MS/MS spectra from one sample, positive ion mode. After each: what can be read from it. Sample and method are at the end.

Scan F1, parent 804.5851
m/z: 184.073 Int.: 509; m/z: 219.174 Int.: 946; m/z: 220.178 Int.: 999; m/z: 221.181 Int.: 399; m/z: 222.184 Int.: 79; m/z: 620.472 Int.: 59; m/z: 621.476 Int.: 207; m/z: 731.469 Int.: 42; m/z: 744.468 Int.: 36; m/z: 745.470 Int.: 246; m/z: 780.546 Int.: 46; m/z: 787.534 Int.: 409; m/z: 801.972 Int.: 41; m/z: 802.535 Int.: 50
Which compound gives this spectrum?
Precursor ion composition C47H83NO7P+; no structure assigned. Eluted at 349 s.
Annotated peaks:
184.073 = C5H15NO4P+
219.174 = C15H23O+

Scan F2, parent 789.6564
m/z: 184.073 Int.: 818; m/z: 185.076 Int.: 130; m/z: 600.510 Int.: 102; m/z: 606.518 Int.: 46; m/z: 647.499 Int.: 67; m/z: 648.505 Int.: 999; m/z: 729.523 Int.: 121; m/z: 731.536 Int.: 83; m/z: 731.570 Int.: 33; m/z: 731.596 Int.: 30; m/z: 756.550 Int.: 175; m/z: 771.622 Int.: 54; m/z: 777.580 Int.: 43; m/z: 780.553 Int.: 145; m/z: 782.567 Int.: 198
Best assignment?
No annotation. Eluted at 355 s.

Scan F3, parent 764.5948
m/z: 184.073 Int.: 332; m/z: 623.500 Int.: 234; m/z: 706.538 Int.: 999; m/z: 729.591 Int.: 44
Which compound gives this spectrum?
No annotation. Eluted at 357 s.

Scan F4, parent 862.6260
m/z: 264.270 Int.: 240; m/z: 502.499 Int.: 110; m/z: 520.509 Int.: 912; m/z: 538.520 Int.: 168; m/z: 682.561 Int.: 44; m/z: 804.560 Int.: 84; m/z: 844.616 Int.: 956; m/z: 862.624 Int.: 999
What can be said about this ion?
Tentative: Hex2Cer 18:1;O2/16:0 (C46H87NO13, [M+H]+). Compound class: dihexosylceramide. Eluted at 358 s.
Annotated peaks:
264.270 = C18H34N+
520.509 = C34H66NO2+
538.520 = C34H68NO3+
682.561 = C40H76NO7+
844.616 = C46H86NO12+ (H2O lost)
862.624 = C46H88NO13+ precursor

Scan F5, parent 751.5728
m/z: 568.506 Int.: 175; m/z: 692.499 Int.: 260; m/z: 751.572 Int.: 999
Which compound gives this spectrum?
[M+Na]+ of SM 36:2;O2, C41H81N2O6P. Eluted at 363 s.
Annotated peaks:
568.506 = C36H67NNaO2+
692.499 = C38H72NNaO6P+ (C3H9N lost)
751.572 = C41H81N2NaO6P+ precursor

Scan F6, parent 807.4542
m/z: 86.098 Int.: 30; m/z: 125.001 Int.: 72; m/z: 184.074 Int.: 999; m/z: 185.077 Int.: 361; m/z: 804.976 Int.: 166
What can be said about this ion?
No confident match or formula. Eluted at 366 s.

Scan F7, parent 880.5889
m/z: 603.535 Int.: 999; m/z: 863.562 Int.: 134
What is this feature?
Fragments are those of a phosphatidylinositol. Mass fits PI 36:2, C45H83O13P, as [M+NH4]+. Eluted at 366 s.
Annotated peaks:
603.535 = C39H71O4+
863.562 = C45H84O13P+ (NH3 lost)

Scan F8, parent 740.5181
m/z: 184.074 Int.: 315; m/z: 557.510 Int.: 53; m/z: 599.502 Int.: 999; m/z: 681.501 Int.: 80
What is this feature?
Composition C41H75NO8P+; not identified further. Class: Glycerophospholipids. Eluted at 367 s.
Annotated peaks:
184.074 = C5H15NO4P+
599.502 = C39H67O4+

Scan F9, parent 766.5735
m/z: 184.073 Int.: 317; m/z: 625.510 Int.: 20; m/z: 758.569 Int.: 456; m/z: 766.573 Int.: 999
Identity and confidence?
Lipid: PC O-36:5 (C44H80NO7P, [M+H]+). Eluted at 372 s.
Annotated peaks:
184.073 = C5H15NO4P+
766.573 = C44H81NO7P+ precursor

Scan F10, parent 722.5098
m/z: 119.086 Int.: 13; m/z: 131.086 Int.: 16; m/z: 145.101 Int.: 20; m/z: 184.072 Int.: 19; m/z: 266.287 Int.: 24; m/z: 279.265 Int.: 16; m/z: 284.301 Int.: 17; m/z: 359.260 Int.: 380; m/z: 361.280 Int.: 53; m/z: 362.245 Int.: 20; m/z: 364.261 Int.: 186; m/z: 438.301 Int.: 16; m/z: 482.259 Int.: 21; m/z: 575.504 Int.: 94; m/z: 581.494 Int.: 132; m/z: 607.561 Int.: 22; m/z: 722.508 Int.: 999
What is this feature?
Formula only (level 4): ion C41H73NO7P+; adduct uncertain. Eluted at 382 s.
Annotated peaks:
131.086 = C10H11+
145.101 = C11H13+
359.260 = C23H35O3+
362.245 = C18H37NO4P+
364.261 = C18H39NO4P+
438.301 = C21H45NO6P+
575.504 = C37H67O4+
581.494 = C39H65O3+
722.508 = C41H73NO7P+ precursor

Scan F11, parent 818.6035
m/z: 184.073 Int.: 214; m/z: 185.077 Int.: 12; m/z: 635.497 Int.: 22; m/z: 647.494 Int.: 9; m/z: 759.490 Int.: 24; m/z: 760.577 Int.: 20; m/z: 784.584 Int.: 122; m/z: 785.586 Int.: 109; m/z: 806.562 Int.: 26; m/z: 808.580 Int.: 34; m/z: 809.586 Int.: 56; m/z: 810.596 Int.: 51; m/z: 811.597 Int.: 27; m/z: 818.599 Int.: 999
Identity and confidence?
Level 3: PC O-40:7 | C48H84NO7P | [M+H]+. Only the total of carbons and double bonds is known. Eluted at 386 s.
Annotated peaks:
184.073 = C5H15NO4P+
818.599 = C48H85NO7P+ precursor

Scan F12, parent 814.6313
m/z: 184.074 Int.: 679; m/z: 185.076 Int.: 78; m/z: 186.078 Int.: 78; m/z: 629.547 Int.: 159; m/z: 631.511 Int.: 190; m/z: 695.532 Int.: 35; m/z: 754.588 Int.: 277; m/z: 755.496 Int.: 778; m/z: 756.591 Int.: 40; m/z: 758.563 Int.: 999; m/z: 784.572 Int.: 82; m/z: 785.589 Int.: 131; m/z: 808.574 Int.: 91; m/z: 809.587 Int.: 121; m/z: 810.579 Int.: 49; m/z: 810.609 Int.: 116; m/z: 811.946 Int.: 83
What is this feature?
[M+H]+ of PC 38:2, C46H88NO8P (rule-based lipid annotation). Only the total of carbons and double bonds is known. Eluted at 389 s.
Annotated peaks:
184.074 = C5H15NO4P+
631.511 = C36H72O6P+
754.588 = C44H83O7P+•

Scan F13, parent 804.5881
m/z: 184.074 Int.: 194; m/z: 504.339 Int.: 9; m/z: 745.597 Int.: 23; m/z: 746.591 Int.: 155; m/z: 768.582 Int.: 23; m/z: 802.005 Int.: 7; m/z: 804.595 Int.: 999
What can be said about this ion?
Level 4: C47H83NO7P+. Eluted at 396 s.
Annotated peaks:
184.074 = C5H15NO4P+
746.591 = C45H81NO5P+ (C2H2O2 lost)
804.595 = C47H83NO7P+ precursor

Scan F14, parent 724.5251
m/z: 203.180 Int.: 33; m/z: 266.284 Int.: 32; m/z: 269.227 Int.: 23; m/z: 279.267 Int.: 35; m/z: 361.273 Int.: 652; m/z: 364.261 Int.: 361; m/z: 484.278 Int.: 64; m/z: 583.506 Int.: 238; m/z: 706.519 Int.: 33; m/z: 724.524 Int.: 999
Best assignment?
PE O-36:5, C41H74NO7P, [M+H]+ (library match). Belongs to ether phosphatidylethanolamine. Eluted at 400 s.
Annotated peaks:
203.180 = C15H23+
266.284 = C18H36N+
269.227 = C20H29+
361.273 = C23H37O3+
364.261 = C18H39NO4P+
724.524 = C41H75NO7P+ precursor

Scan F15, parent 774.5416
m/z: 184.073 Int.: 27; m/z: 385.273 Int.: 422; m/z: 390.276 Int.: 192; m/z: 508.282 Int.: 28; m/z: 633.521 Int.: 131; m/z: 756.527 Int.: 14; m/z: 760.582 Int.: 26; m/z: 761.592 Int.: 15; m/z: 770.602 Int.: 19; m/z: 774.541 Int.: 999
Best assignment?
Composition C45H77NO7P+; not identified further. Class: Glycerophospholipids. Eluted at 403 s.
Annotated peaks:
184.073 = C5H15NO4P+
390.276 = C24H38O4+•
508.282 = C27H43NO6P+
774.541 = C45H77NO7P+ precursor

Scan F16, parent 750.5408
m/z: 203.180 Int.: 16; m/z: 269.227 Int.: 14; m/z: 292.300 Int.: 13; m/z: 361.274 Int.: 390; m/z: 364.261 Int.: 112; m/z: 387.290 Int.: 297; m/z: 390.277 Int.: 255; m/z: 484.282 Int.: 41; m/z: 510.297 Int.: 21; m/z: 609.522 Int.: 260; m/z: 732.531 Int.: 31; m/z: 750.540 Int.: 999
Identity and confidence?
[M+H]+ of PE O-38:6, C43H76NO7P; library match, given at the level the spectrum supports. Class: ether phosphatidylethanolamine. Eluted at 406 s.
Annotated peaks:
203.180 = C15H23+
269.227 = C20H29+
292.300 = C20H38N+
361.274 = C23H37O3+
364.261 = C18H39NO4P+
387.290 = C25H39O3+
390.277 = C20H41NO4P+
484.282 = C25H43NO6P+
750.540 = C43H77NO7P+ precursor

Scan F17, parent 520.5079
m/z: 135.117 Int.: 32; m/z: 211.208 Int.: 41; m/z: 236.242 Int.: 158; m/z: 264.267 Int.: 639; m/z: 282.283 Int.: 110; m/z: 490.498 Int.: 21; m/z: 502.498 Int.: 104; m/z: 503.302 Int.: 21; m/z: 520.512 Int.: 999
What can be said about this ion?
Cer 18:1;O2/16:0, C34H67NO3, [M+H-H2O]+; ceramide by its class-specific fragments. Eluted at 415 s.
Annotated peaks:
135.117 = C10H15+
502.498 = C34H64NO+ (H2O lost)
520.512 = C34H66NO2+ precursor

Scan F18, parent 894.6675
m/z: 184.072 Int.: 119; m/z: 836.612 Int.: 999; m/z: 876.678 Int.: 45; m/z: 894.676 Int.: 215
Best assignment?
Not annotated. Eluted at 420 s.

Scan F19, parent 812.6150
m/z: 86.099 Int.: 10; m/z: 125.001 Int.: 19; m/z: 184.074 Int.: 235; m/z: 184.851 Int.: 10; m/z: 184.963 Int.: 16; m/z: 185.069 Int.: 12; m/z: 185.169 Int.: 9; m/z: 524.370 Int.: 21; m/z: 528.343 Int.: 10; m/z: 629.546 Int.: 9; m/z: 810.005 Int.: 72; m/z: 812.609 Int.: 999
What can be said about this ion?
PC 38:3, C46H86NO8P, [M+H]+; phosphatidylcholine by its class-specific fragments. Eluted at 421 s.
Annotated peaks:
125.001 = C2H6O4P+
184.074 = C5H15NO4P+
524.370 = C26H55NO7P+
812.609 = C46H87NO8P+ precursor

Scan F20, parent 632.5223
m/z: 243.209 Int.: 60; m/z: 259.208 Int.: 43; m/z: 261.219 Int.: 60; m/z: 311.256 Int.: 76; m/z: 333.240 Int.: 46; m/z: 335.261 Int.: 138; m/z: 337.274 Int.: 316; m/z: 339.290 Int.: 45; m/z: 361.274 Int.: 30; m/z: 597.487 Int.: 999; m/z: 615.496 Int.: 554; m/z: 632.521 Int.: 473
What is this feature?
Likely formula C39H66O5 ([M+NH4]+, ion C39H70NO5+). Class: Glycerolipids. Eluted at 426 s.
Annotated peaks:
337.274 = C21H37O3+
339.290 = C21H39O3+
597.487 = C39H65O4+ (H2O + NH3 lost)
632.521 = C39H70NO5+ precursor

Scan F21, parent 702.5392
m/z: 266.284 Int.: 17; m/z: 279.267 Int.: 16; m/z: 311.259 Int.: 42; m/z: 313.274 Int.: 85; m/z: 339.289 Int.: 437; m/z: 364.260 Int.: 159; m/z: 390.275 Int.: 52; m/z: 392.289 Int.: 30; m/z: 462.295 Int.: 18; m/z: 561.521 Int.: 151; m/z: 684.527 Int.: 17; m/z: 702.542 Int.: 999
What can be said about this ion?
Composition C39H77NO7P+; not identified further. Class: Glycerophospholipids. Eluted at 432 s.
Annotated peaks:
311.259 = C19H35O3+
313.274 = C19H37O3+
339.289 = C21H39O3+
364.260 = C22H36O4+•
702.542 = C39H77NO7P+ precursor

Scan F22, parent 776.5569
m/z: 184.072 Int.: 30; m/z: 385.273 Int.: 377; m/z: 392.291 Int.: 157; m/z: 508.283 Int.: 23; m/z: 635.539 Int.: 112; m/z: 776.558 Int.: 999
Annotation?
Composition C45H79NO7P+; not identified further. Class: Glycerophospholipids. Eluted at 434 s.
Annotated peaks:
508.283 = C27H43NO6P+
776.558 = C45H79NO7P+ precursor

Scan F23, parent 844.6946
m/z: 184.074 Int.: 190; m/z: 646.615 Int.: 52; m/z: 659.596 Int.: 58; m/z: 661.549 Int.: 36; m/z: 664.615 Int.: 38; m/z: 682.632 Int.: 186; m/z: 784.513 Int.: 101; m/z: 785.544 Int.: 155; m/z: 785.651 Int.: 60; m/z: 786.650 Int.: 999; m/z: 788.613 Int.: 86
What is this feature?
Unassigned. Eluted at 442 s.

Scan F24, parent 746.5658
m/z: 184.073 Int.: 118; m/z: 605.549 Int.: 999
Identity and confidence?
Composition C41H81NO8P+; not identified further. Class: Glycerophospholipids. Eluted at 447 s.
Annotated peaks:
184.073 = C5H15NO4P+
605.549 = C39H73O4+

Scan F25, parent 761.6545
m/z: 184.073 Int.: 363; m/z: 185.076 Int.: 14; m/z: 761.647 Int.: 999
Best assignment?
SM 38:0;O2, C43H89N2O6P, [M+H]+; sphingomyelin by its class-specific fragments. Eluted at 447 s.
Annotated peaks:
184.073 = C5H15NO4P+
761.647 = C43H90N2O6P+ precursor

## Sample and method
Run type: pooled QC
Method: positive ion mode
Title: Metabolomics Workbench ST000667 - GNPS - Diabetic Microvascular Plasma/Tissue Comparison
